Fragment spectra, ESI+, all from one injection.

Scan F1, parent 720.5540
60.081 <5> <C3H10N+> | 86.097 <29> <C5H12N+> | 125.000 <19> <C2H6O4P+> | 184.073 <100> <C5H15NO4P+> | 185.077 <5>
Call: Composition C39H79NO8P+; not identified further. Likely class: Glycerophospholipids. (p = 1.00). Observed at 4.2 min.

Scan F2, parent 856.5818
67.055 <17> <C5H7+> | 71.074 <19> | 86.097 <100> <C5H12N+> | 91.055 <18> <C7H7+> | 146.982 <67> <C2H5NaO4P+> |
184.073 <59> | 673.515 <55> | 674.518 <22> | 797.507 <33> | 856.580 <18> <precursor>
Call: C48H84NNaO8P+; most likely C48H84NO8P as [M+Na]+. No structure assigned. Likely class: Glycerophospholipids. (p = 0.91). Observed at 4.3 min.

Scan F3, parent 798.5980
60.081 <6> <C3H10N+> | 71.073 <5> | 86.097 <35> <C5H12N+> | 98.984 <5> <H4O4P+> | 125.000 <22> <C2H6O4P+> |
184.073 <100> <C5H15NO4P+> | 185.077 <10>
Call: Ion formula probably C45H85NO8P+. Observed at 4.4 min.

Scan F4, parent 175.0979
82.053 <61> | 83.061 <39> <C4H7N2+ (loss of C5H4N2)> | 88.022 <45> | 93.045 <56> <C5H5N2+ (loss of C4H6N2)> | 95.061 <24> <C5H7N2+ (loss of C4H4N2)> |
111.056 <42> | 134.071 <94> <C7H8N3+ (loss of C2H3N)> | 135.066 <54> <C6H7N4+ (loss of C3H4)> | 135.079 <81> <C7H9N3+•> | 175.098 <100> <precursor>
Call: Composition C9H11N4+; not identified further. (p = 0.94). Observed at 4.4 min.

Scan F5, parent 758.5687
60.081 <6> <C3H10N+> | 86.097 <32> <C5H12N+> | 125.000 <20> <C2H6O4P+> | 184.073 <100> <C5H15NO4P+>
Call: Lipid PC 34:2 (C42H80NO8P, [M+H]+); chains and positions are not fixed. (p = 1.00). Observed at 4.6 min.

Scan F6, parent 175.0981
82.053 <29> | 88.022 <24> | 93.045 <43> <C5H5N2+ (loss of C4H6N2)> | 95.061 <36> <C5H7N2+ (loss of C4H4N2)> | 134.071 <100> <C7H8N3+ (loss of C2H3N)> |
135.067 <50> <C6H7N4+ (loss of C3H4)> | 135.079 <48> <C7H9N3+•> | 136.075 <27> <C6H8N4+•> | 148.087 <25> <C8H10N3+ (loss of HCN)> | 175.098 <99> <precursor>
Call: Composition C9H11N4+; not identified further. (p = 0.96). Observed at 5.0 min.

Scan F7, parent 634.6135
67.055 <19> <C5H7+> | 79.055 <18> <C6H7+> | 81.070 <15> <C6H9+> | 82.066 <44> <C5H8N+> | 250.252 <52> |
262.252 <86> <C18H32N+> | 263.254 <14> | 264.268 <100> <C18H34N+> | 265.272 <31> | 616.596 <18>
Call: C41H80NO3+; most likely C41H79NO3 as [M+H]+. No structure assigned. Likely class: Sphingolipids. (p = 0.99). Observed at 5.1 min.

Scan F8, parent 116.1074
58.066 <15> <C3H8N+ (loss of C3H6O)> | 59.037 <14> | 59.991 <18> | 60.045 <15> <C2H6NO+ (loss of C4H8)> | 70.066 <100> <C4H8N+ (loss of C2H6O)> |
72.081 <50> <C4H10N+ (loss of C2H4O)> | 73.077 <18> | 88.022 <19> | 114.091 <75> | 116.107 <50> <precursor>
Call: Composition C6H14NO+; not identified further. (p = 0.98). Observed at 5.2 min.

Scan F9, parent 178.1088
56.014 <21> | 58.066 <19> <C3H8N+> | 68.050 <21> <C4H6N+> | 88.022 <22> | 95.061 <57> <C5H7N2+ (loss of C3H5N3)> |
109.076 <22> <C6H9N2+ (loss of C2H3N3)> | 110.071 <28> <C5H8N3+ (loss of C3H4N2)> | 136.087 <57> <C7H10N3+ (loss of CH2N2)> | 137.082 <100> <C6H9N4+ (loss of C2H3N)> | 176.143 <23>
Call: Composition C8H12N5+; not identified further. (p = 1.00). Observed at 5.3 min.

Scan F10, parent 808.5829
67.055 <20> <C5H7+> | 81.070 <19> <C6H9+> | 86.097 <85> <C5H12N+> | 95.086 <16> <C7H11+> | 125.000 <21> |
146.982 <72> <C2H5NaO4P+> | 184.073 <100> | 625.516 <28> | 749.508 <17> <C41H75NaO8P+ (loss of C3H9N)> | 808.582 <15> <precursor>
Call: Ion formula probably C44H84NNaO8P+. (p = 0.52). Observed at 5.4 min.

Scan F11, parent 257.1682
58.066 <10> <C3H8N+> | 167.063 <5> | 168.072 <6> | 181.171 <5> <C11H21N2+ (loss of C2H4OS)> | 239.157 <100> <C13H23N2S+ (loss of H2O)> |
240.160 <16> | 241.153 <5> | 257.168 <31> <precursor>
Call: Ion formula probably C13H25N2OS+. (p = 0.50). Observed at 5.5 min.

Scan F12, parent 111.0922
69.045 <19> <C3H5N2+ (loss of C3H6)> | 70.029 <6> | 70.066 <27> <C4H8N+ (loss of C2H3N)> | 83.061 <10> <C4H7N2+ (loss of C2H4)> | 88.005 <8> |
93.045 <5> | 95.024 <4> | 96.081 <5> | 109.076 <15> | 111.092 <100> <precursor>
Call: Composition C6H11N2+; not identified further. (p = 0.96). Observed at 5.5 min.

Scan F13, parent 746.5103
60.081 <5> <C3H10N+> | 86.097 <30> <C5H12N+> | 120.966 <5> | 125.000 <21> | 184.073 <100> |
185.077 <5>
Call: Composition C41H74NNaO7P+; not identified further. Likely class: Glycerophospholipids. Another ion of the same compound would help confirm this. (p = 0.90). Observed at 5.6 min.

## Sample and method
Acquired on: Q Exactive Plus
Run type: pooled QC
Method: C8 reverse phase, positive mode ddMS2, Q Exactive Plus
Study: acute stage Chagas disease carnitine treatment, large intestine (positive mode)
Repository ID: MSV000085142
